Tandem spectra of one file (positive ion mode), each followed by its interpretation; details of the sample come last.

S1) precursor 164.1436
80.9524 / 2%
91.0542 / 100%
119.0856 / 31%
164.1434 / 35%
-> The ion is C11H18N+. Class: Benzene and substituted derivatives. Retention 220 s.
Peaks: 164.1434 = precursor; 119.0856 = C9H11+ loss of C2H7N; 91.0542 = C7H7+ loss of C4H11N

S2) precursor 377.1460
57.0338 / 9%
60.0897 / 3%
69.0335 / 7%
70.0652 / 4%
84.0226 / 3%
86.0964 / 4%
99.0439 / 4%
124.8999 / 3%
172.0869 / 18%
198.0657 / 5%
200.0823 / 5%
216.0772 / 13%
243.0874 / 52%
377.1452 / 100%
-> Level 3: C17H20N4O6 | [M+H]+ | Riboflavin or isomer | Cc1cc2nc3c(=O)[nH]c(=O)nc-3n(CC(O)C(O)C(O)CO)c2cc1C. Retention 223 s.
Peaks: 377.1452 = precursor; 216.0772 = C11H10N3O2+; 200.0823 = C11H10N3O+; 198.0657 = C11H8N3O+; 172.0869 = C10H10N3+; 99.0439 = C5H7O2+; 69.0335 = C4H5O+; 57.0338 = C3H5O+

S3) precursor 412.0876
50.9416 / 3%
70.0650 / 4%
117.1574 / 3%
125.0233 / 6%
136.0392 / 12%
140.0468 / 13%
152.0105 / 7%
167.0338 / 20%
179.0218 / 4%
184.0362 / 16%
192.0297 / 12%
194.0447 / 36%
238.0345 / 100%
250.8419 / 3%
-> The ion is best explained as C17H18NO11+. Retention 225 s.
Peaks: 238.0345 = C10H8NO6+; 194.0447 = C9H8NO4+; 192.0297 = C9H6NO4+; 184.0362 = C8H8O5+•; 167.0338 = C8H7O4+; 140.0468 = C7H8O3+•; 125.0233 = C6H5O3+

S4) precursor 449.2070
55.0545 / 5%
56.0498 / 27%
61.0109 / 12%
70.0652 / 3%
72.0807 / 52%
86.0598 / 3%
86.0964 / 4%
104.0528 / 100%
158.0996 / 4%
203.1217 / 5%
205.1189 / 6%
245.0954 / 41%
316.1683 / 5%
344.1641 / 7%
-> C18H33N4O7S+; most likely C18H32N4O7S as [M+H]+. No structure assigned. Retention 225 s.
Possible structures for C18H32N4O7S [M+H]+ (probability): CSCCC(NC(=O)C(C)NC(C)=O)C(=O)NC(C(=O)NC(CO)C(=O)O)C(C)C (in silico), p=0.17; not listed, p=0.83
Peaks: 344.1641 = C15H26N3O4S+; 316.1683 = C14H26N3O3S+; 205.1189 = C8H17N2O4+; 203.1217 = C9H19N2OS+; 158.0996 = C8H16NS+; 104.0528 = C4H10NS+; 72.0807 = C4H10N+; 61.0109 = C2H5S+; 56.0498 = C3H6N+; 55.0545 = C4H7+

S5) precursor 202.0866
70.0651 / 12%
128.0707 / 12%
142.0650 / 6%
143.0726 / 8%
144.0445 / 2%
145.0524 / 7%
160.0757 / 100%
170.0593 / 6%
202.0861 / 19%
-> The ion is C12H12NO2+. Class: Indoles and derivatives. Retention 228 s.
Peaks: 202.0861 = precursor; 170.0593 = C11H8NO+ loss of CH4O; 160.0757 = C10H10NO+ loss of C2H2O; 142.0650 = C10H8N+ loss of C2H4O2; 70.0651 = C4H8N+

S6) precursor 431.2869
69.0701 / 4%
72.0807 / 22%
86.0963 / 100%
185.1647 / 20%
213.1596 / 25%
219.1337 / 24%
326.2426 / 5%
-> C20H39N4O6+; most likely C20H38N4O6 as [M+H]+. No structure assigned. Class: Polypeptides. Retention 230 s.
Peaks: 326.2426 = C17H32N3O3+; 219.1337 = C9H19N2O4+; 213.1596 = C11H21N2O2+; 185.1647 = C10H21N2O+; 86.0963 = C5H12N+; 72.0807 = C4H10N+

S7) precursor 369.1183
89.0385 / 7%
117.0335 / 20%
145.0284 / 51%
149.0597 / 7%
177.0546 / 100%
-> Neutral formula C17H20O9 ([M+H]+); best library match 4-Feruloylquinic acid, SMILES OC1(C(=O)O)CC(O)C(OC(=O)C=Cc2ccc(O)c(OC)c2)C(O)C1. Alternative with the same formula: 3-O-Feruloylquinic acid (COc1cc(C=CC(=O)OC2CC(O)(C(=O)O)CC(O)C2O)ccc1O). Class: Organic oxygen compounds > Organooxygen compounds. Retention 230 s.
Peaks: 177.0546 = C10H9O3+; 149.0597 = C9H9O2+; 145.0284 = C9H5O2+; 117.0335 = C8H5O+; 89.0385 = C7H5+

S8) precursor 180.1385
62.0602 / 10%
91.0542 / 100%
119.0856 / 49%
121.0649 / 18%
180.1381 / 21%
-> The ion is C11H18NO+. Class: Benzene and substituted derivatives. Retention 231 s.
Peaks: 180.1381 = precursor; 121.0649 = C8H9O+ loss of C3H9N; 119.0856 = C9H11+ loss of C2H7NO; 91.0542 = C7H7+ loss of C4H11NO; 62.0602 = C2H8NO+

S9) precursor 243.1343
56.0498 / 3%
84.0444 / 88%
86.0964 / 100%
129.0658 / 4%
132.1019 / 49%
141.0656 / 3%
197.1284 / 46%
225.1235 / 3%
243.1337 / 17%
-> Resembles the [M+H]+ spectrum of Pyroglutamylvaline (CC(C)C(NC(=O)C1CCC(=O)N1)C(=O)O, m/z 229.1183); the precursor differs by +CH2. That gives C11H18N2O4 ([M+H]+). Probably one more CH2 (methylated form or homolog); the site is not known. The formula is firmer than the structure. Retention 232 s.
Peaks: 243.1337 = precursor; 225.1235 = C11H17N2O3+ loss of H2O; 197.1284 = C10H17N2O2+ loss of CH2O2; 132.1019 = C6H14NO2+; 129.0658 = C5H9N2O2+; 86.0964 = C5H12N+; 84.0444 = C4H6NO+; 56.0498 = C3H6N+

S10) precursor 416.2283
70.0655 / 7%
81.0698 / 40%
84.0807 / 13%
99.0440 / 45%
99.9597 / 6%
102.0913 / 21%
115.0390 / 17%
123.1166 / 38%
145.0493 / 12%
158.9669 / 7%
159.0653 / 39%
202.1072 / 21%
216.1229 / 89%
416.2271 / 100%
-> C20H34NO8+; most likely C20H33NO8 as [M+H]+. No structure assigned. Retention 232 s.
Possible structures for C20H33NO8 [M+H]+ (probability): COC(=O)CCC(=O)OCCN1C(C)(C)CC(OC(=O)CCC(=O)O)CC1(C)C (in silico), p=0.18; not listed, p=0.82
Peaks: 416.2271 = precursor; 216.1229 = C10H18NO4+; 202.1072 = C9H16NO4+; 159.0653 = C7H11O4+; 145.0493 = C6H9O4+; 123.1166 = C9H15+; 115.0390 = C5H7O3+; 102.0913 = C5H12NO+; 99.0440 = C5H7O2+; 84.0807 = C5H10N+; 81.0698 = C6H9+; 70.0655 = C4H8N+

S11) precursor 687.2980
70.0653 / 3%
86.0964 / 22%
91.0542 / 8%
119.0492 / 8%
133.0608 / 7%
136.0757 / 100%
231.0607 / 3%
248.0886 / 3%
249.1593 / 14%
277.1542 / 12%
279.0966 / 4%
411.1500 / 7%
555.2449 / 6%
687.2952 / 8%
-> C32H43N6O11+; most likely C32H42N6O11 as [M+H]+. No structure assigned. Retention 235 s.
Possible structures for C32H42N6O11 [M+H]+ (probability): CC(C)CC(NC(=O)C(N)Cc1ccc(O)cc1)C(=O)NC(Cc1ccc(O)cc1)C(=O)NC(CC(=O)O)C(=O)NC(CC(N)=O)C(=O)O, p=0.30; CCC(C)C(NC(=O)C(N)Cc1ccc(O)cc1)C(=O)NC(Cc1ccc(O)cc1)C(=O)NC(CC(=O)O)C(=O)NC(CC(N)=O)C(=O)O (in silico), p=0.05; not listed, p=0.65
Peaks: 687.2952 = precursor; 555.2449 = C28H35N4O8+; 411.1500 = C17H23N4O8+; 279.0966 = C13H15N2O5+; 277.1542 = C15H21N2O3+; 249.1593 = C14H21N2O2+; 136.0757 = C8H10NO+; 133.0608 = C4H9N2O3+; 119.0492 = C8H7O+; 91.0542 = C7H7+; 86.0964 = C5H12N+

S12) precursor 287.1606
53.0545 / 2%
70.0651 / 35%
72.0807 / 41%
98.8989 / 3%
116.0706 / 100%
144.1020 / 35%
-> C13H23N2O5+; most likely C13H22N2O5 as [M+H]+. No structure assigned. Class: Carboxylic acids and derivatives. Retention 237 s.
Possible structures for C13H22N2O5 [M+H]+ (probability): CC(O)C(=O)NC(C(=O)N1CCCC1C(=O)O)C(C)C (in silico), p=0.13; not listed, p=0.87
Peaks: 144.1020 = C7H14NO2+; 116.0706 = C5H10NO2+; 72.0807 = C4H10N+; 70.0651 = C4H8N+

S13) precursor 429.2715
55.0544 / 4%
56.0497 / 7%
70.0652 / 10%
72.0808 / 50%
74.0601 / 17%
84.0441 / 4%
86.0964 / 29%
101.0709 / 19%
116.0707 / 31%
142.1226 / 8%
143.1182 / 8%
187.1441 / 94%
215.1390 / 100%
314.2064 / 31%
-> The ion is C20H37N4O6+. Retention 238 s.
Peaks: 314.2064 = C15H28N3O4+; 215.1390 = C10H19N2O3+; 187.1441 = C9H19N2O2+; 143.1182 = C7H15N2O+; 142.1226 = C8H16NO+; 116.0707 = C5H10NO2+; 101.0709 = C4H9N2O+; 86.0964 = C5H12N+; 74.0601 = C3H8NO+; 72.0808 = C4H10N+; 70.0652 = C4H8N+; 56.0497 = C3H6N+

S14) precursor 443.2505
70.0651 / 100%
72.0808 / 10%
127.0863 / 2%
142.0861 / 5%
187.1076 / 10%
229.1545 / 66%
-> C20H35N4O7+; most likely C20H34N4O7 as [M+H]+. No structure assigned. Retention 238 s.
Possible structures for C20H34N4O7 [M+H]+ (probability): CC(C)CC(NC(=O)C1CCCN1C(=O)C(NC(=O)C(N)CC(=O)O)C(C)C)C(=O)O (in silico), p=0.07; CCC(C)C(NC(=O)C1CCCN1C(=O)C(NC(=O)C(N)CC(=O)O)C(C)C)C(=O)O (in silico), p=0.04; not listed, p=0.89
Peaks: 229.1545 = C11H21N2O3+; 187.1076 = C8H15N2O3+; 142.0861 = C7H12NO2+; 72.0808 = C4H10N+; 70.0651 = C4H8N+

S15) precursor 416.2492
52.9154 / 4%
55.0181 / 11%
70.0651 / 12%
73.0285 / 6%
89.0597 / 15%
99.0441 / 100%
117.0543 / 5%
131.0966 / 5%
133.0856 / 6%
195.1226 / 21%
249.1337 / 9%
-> C17H38NO10+; most likely C17H34O10 as [M+NH4]+. No structure assigned. Retention 239 s.
Possible structures for C17H34O10 [M+NH4]+ (probability): O=C(O)CCOCCOCCOCCOCCOCCOCCOCCO, p=0.16; O=C(CCOCCOCCOCCO)OCCOCCOCCOCCO (in silico), p=0.11; O=C(CCOCCOCCOCCOCCO)OCCOCCOCCO (in silico), p=0.06; not listed, p=0.67
Peaks: 195.1226 = C8H19O5+; 133.0856 = C6H13O3+; 117.0543 = C5H9O3+; 99.0441 = C5H7O2+; 89.0597 = C4H9O2+; 73.0285 = C3H5O2+; 55.0181 = C3H3O+

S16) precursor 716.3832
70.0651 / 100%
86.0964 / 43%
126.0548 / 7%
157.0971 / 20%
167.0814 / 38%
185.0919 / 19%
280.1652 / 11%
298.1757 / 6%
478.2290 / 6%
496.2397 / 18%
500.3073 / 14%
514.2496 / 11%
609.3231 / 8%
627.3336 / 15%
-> C31H54N7O12+; most likely C31H53N7O12 as [M+H]+. No structure assigned. Class: Polypeptides. Retention 242 s.
Peaks: 627.3336 = C28H47N6O10+ loss of C3H7NO2; 609.3231 = C28H45N6O9+; 514.2496 = C22H36N5O9+; 298.1757 = C14H24N3O4+; 280.1652 = C14H22N3O3+; 185.0919 = C8H13N2O3+; 167.0814 = C8H11N2O2+; 157.0971 = C7H13N2O2+; 126.0548 = C6H8NO2+; 86.0964 = C5H12N+; 70.0651 = C4H8N+

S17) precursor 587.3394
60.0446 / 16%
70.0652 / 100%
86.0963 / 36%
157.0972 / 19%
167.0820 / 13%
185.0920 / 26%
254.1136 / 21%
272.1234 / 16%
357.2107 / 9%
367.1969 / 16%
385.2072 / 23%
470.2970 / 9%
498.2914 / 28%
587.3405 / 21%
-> C26H47N6O9+; most likely C26H46N6O9 as [M+H]+. No structure assigned. Class: Polypeptides. Retention 242 s.
Peaks: 587.3405 = precursor; 498.2914 = C23H40N5O7+ loss of C3H7NO2; 470.2970 = C22H40N5O6+; 385.2072 = C17H29N4O6+; 272.1234 = C11H18N3O5+; 254.1136 = C11H16N3O4+; 185.0920 = C8H13N2O3+; 167.0820 = C8H11N2O2+; 157.0972 = C7H13N2O2+; 86.0963 = C5H12N+; 70.0652 = C4H8N+; 60.0446 = C2H6NO+

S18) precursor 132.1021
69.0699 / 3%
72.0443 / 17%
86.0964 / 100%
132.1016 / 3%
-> C6H14NO2+; most likely C6H13NO2 as [M+H]+. No structure assigned. Class: Carboxylic acids and derivatives. Retention 242 s.
Possible structures for C6H13NO2 [M+H]+ (probability): Leucine, CC(C)CC(N)C(=O)O, p=0.16; Isoleucine, CCC(C)C(N)C(=O)O, p=0.10; not listed, p=0.74
Peaks: 132.1016 = precursor; 86.0964 = C5H12N+ loss of CH2O2; 72.0443 = C3H6NO+ loss of C3H8O

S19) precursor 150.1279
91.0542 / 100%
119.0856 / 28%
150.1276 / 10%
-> The ion is C10H16N+. Class: Benzene and substituted derivatives. Retention 243 s.
Peaks: 150.1276 = precursor; 119.0856 = C9H11+ loss of CH5N; 91.0542 = C7H7+ loss of C3H9N

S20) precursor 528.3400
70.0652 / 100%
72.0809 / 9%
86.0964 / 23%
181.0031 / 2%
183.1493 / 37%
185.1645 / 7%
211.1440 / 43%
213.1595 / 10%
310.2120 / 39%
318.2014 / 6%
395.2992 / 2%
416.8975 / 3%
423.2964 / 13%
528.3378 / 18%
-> C25H46N5O7+; most likely C25H45N5O7 as [M+H]+. No structure assigned. Class: Polypeptides. Retention 245 s.
Peaks: 528.3378 = precursor; 423.2964 = C22H39N4O4+; 318.2014 = C14H28N3O5+; 310.2120 = C16H28N3O3+; 213.1595 = C11H21N2O2+; 211.1440 = C11H19N2O2+; 185.1645 = C10H21N2O+; 183.1493 = C10H19N2O+; 86.0964 = C5H12N+; 72.0809 = C4H10N+; 70.0652 = C4H8N+

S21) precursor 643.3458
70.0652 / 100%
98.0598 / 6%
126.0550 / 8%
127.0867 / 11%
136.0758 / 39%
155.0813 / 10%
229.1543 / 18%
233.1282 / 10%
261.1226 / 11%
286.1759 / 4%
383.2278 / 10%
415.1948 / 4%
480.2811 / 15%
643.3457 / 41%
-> C32H47N6O8+; most likely C32H46N6O8 as [M+H]+. No structure assigned. Class: Polypeptides. Retention 245 s.
Possible structures for C32H46N6O8 [M+H]+ (probability): CCC(C)C(NC(=O)C1CCCN1C(=O)CNC(=O)C1CCCN1C(=O)C1CCCN1C(=O)C(N)Cc1ccc(O)cc1)C(=O)O (in silico), p=0.09; CC(C)CC(NC(=O)C1CCCN1C(=O)CNC(=O)C1CCCN1C(=O)C1CCCN1C(=O)C(N)Cc1ccc(O)cc1)C(=O)O (in silico), p=0.07; not listed, p=0.84
Peaks: 643.3457 = precursor; 480.2811 = C23H38N5O6+; 383.2278 = C18H31N4O5+; 286.1759 = C13H24N3O4+; 261.1226 = C14H17N2O3+; 233.1282 = C13H17N2O2+; 229.1543 = C11H21N2O3+; 155.0813 = C7H11N2O2+; 136.0758 = C8H10NO+; 127.0867 = C6H11N2O+; 126.0550 = C6H8NO2+; 98.0598 = C5H8NO+; 70.0652 = C4H8N+

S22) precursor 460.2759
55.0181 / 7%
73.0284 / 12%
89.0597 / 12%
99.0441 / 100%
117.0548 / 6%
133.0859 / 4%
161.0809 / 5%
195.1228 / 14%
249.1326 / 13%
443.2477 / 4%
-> C19H42NO11+; most likely C19H38O11 as [M+NH4]+. No structure assigned. Retention 246 s.
Possible structures for C19H38O11 [M+NH4]+ (probability): O=C(O)CCOCCOCCOCCOCCOCCOCCOCCOCCO, p=0.20; O=C(CCOCCOCCOCCOCCO)OCCOCCOCCOCCO (in silico), p=0.15; not listed, p=0.65
Peaks: 443.2477 = C19H39O11+ loss of NH3; 249.1326 = C11H21O6+; 195.1228 = C8H19O5+; 161.0809 = C7H13O4+; 117.0548 = C5H9O3+; 99.0441 = C5H7O2+; 89.0597 = C4H9O2+; 73.0284 = C3H5O2+; 55.0181 = C3H3O+

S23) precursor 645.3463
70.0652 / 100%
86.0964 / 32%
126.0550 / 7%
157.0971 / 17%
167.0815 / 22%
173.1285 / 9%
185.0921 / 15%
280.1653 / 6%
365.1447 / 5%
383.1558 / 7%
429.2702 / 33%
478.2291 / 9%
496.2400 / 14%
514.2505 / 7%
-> C28H49N6O11+; most likely C28H48N6O11 as [M+H]+. No structure assigned. Class: Polypeptides. Retention 247 s.
Peaks: 514.2505 = C22H36N5O9+; 496.2400 = C22H34N5O8+; 478.2291 = C21H36NO11+; 280.1653 = C14H22N3O3+; 185.0921 = C8H13N2O3+; 173.1285 = C8H17N2O2+; 167.0815 = C8H11N2O2+; 157.0971 = C7H13N2O2+; 126.0550 = C6H8NO2+; 86.0964 = C5H12N+; 70.0652 = C4H8N+

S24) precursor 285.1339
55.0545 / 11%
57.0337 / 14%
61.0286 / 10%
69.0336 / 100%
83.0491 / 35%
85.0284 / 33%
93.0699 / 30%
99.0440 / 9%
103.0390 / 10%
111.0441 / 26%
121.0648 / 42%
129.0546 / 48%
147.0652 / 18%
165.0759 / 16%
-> C14H21O6+; most likely C14H20O6 as [M+H]+. No structure assigned. Retention 248 s.
Possible structures for C14H20O6 [M+H]+ (probability): Cc1ccc(C2OCC(O)C(C(O)C(O)CO)O2)cc1, p=0.11; Cc1ccc(C2OC(CO)C(O)C(C(O)CO)O2)cc1, p=0.09; OCC(O)C1OCc2ccccc2COC1C(O)CO, p=0.06; not listed, p=0.74
Peaks: 165.0759 = C6H13O5+; 147.0652 = C6H11O4+; 129.0546 = C6H9O3+; 121.0648 = C8H9O+; 111.0441 = C6H7O2+; 103.0390 = C4H7O3+; 99.0440 = C5H7O2+; 93.0699 = C7H9+; 85.0284 = C4H5O2+; 83.0491 = C5H7O+; 69.0336 = C4H5O+; 61.0286 = C2H5O2+; 57.0337 = C3H5O+; 55.0545 = C4H7+

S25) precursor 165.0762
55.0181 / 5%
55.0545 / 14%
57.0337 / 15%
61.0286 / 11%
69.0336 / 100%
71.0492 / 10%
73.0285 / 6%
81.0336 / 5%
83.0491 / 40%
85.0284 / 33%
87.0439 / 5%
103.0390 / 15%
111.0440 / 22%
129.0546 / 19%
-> The ion is C6H13O5+. Retention 248 s.
Peaks: 129.0546 = C6H9O3+ loss of 2 H2O; 111.0440 = C6H7O2+ loss of 3 H2O; 103.0390 = C4H7O3+ loss of C2H6O2; 87.0439 = C4H7O2+ loss of C2H6O3; 85.0284 = C4H5O2+ loss of C2H8O3; 83.0491 = C5H7O+ loss of CH6O4; 81.0336 = C5H5O+ loss of CH8O4; 73.0285 = C3H5O2+ loss of C3H8O3; 71.0492 = C4H7O+ loss of C2H6O4; 69.0336 = C4H5O+ loss of C2H8O4; 61.0286 = C2H5O2+; 57.0337 = C3H5O+; 55.0545 = C4H7+; 55.0181 = C3H3O+

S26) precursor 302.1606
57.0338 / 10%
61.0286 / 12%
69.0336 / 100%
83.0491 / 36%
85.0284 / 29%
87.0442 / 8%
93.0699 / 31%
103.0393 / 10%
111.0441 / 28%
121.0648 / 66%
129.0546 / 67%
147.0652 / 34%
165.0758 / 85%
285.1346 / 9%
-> C14H24NO6+; most likely C14H20O6 as [M+NH4]+. No structure assigned. Retention 249 s.
Possible structures for C14H20O6 [M+NH4]+ (probability): Cc1ccc(C2OC(CO)C(O)C(C(O)CO)O2)cc1, p=0.17; Cc1ccc(C2OCC(O)C(C(O)C(O)CO)O2)cc1, p=0.12; not listed, p=0.71
Peaks: 285.1346 = C14H21O6+ loss of NH3; 165.0758 = C6H13O5+; 147.0652 = C6H11O4+; 129.0546 = C6H9O3+; 121.0648 = C8H9O+; 111.0441 = C6H7O2+; 103.0393 = C4H7O3+; 93.0699 = C7H9+; 87.0442 = C4H7O2+; 85.0284 = C4H5O2+; 83.0491 = C5H7O+; 69.0336 = C4H5O+; 61.0286 = C2H5O2+; 57.0338 = C3H5O+

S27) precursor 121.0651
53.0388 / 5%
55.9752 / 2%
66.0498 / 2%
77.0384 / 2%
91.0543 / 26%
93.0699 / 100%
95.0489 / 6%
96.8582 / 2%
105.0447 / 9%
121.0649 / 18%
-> The ion is C8H9O+. Class: Benzene and substituted derivatives. Retention 249 s.
Peaks: 121.0649 = precursor; 95.0489 = C6H7O+ loss of C2H2; 93.0699 = C7H9+ loss of CO; 91.0543 = C7H7+ loss of CH2O; 53.0388 = C4H5+ loss of C4H4O

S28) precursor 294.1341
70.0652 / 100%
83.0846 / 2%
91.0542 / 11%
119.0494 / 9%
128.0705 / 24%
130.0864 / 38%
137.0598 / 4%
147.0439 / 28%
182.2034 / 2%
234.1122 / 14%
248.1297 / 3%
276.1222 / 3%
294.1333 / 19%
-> C15H20NO5+; most likely C15H19NO5 as [M+H]+. No structure assigned. Class: Carboxylic acids and derivatives. Retention 254 s.
Peaks: 294.1333 = precursor; 234.1122 = C13H16NO3+ loss of C2H4O2; 147.0439 = C9H7O2+; 137.0598 = C8H9O2+; 130.0864 = C6H12NO2+; 128.0705 = C6H10NO2+; 119.0494 = C8H7O+; 91.0542 = C7H7+; 70.0652 = C4H8N+

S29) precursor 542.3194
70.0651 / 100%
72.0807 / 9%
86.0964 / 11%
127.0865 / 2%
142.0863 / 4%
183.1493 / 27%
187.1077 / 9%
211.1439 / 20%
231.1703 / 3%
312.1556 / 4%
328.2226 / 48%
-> C25H44N5O8+; most likely C25H43N5O8 as [M+H]+. No structure assigned. Class: Polypeptides. Retention 257 s.
Possible structures for C25H43N5O8 [M+H]+ (probability): CC(C)CC(NC(=O)C1CCCN1C(=O)C(NC(=O)C(N)CC(=O)O)C(C)C)C(=O)NC(C(=O)O)C(C)C (in silico), p=0.14; CCC(C)C(NC(=O)C1CCCN1C(=O)C(NC(=O)C(N)CC(=O)O)C(C)C)C(=O)NC(C(=O)O)C(C)C (in silico), p=0.06; not listed, p=0.80
Peaks: 328.2226 = C16H30N3O4+; 211.1439 = C11H19N2O2+; 187.1077 = C8H15N2O3+; 183.1493 = C10H19N2O+; 142.0863 = C7H12NO2+; 86.0964 = C5H12N+; 72.0807 = C4H10N+; 70.0651 = C4H8N+

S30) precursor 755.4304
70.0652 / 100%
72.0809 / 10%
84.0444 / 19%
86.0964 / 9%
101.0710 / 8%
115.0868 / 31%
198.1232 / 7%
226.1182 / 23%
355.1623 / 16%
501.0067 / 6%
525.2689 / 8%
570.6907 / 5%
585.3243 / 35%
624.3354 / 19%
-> C34H59N8O11+; most likely C34H58N8O11 as [M+H]+. No structure assigned. Retention 258 s.
Peaks: 226.1182 = C10H16N3O3+; 198.1232 = C9H16N3O2+; 115.0868 = C5H11N2O+; 101.0710 = C4H9N2O+; 86.0964 = C5H12N+; 84.0444 = C4H6NO+; 72.0809 = C4H10N+; 70.0652 = C4H8N+

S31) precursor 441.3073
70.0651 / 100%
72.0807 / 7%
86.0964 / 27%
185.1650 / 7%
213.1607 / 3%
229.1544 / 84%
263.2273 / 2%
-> C22H41N4O5+; most likely C22H40N4O5 as [M+H]+. No structure assigned. Retention 260 s.
Possible structures for C22H40N4O5 [M+H]+ (probability): CCC(C)C(N)C(=O)NC(C(=O)N1CCCC1C(=O)NC(C(=O)O)C(C)CC)C(C)C (in silico), p=0.13; not listed, p=0.87
Peaks: 229.1544 = C11H21N2O3+; 185.1650 = C10H21N2O+; 86.0964 = C5H12N+; 72.0807 = C4H10N+; 70.0651 = C4H8N+

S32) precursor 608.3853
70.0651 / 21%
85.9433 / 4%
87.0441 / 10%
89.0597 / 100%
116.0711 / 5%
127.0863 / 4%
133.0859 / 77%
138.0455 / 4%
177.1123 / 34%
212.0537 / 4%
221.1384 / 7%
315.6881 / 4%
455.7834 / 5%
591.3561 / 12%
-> The ion is C26H58NO14+. Class: Organooxygen compounds. Retention 260 s.
Peaks: 591.3561 = C26H55O14+ loss of NH3; 221.1384 = C10H21O5+; 177.1123 = C8H17O4+; 133.0859 = C6H13O3+; 89.0597 = C4H9O2+; 87.0441 = C4H7O2+

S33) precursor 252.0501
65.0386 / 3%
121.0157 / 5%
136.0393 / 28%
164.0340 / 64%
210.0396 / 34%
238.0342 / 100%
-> Ion formula probably C11H10NO6+. Retention 262 s.
Possible structures (probability): dimethyl 4-methoxy-5-nitrobenzene-1,2-dicarboxylate, COC(=O)c1cc(OC)c([N+](=O)[O-])cc1C(=O)OC as [M+H-H2O]+, p=0.16; methyl 8-methoxy-2,3-dioxo-4H-1,4-benzoxazine-6-carboxylate, COC(=O)c1cc(OC)c2oc(=O)c(=O)[nH]c2c1 as [M+H]+, p=0.04; not listed, p=0.80
Peaks: 238.0342 = C10H8NO6+ loss of CH2; 210.0396 = C9H8NO5+ loss of C2H2O; 164.0340 = C8H6NO3+ loss of C3H4O3; 136.0393 = C7H6NO2+

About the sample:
Organism or sample type: Homo sapiens
Instrument: Q Exactive
Sample: treatment: before Trikafta; clinical group: cystic fibrosis
Data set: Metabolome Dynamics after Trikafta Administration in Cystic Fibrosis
Keywords: Cystic fibrosis, TRIKAFTA
Repository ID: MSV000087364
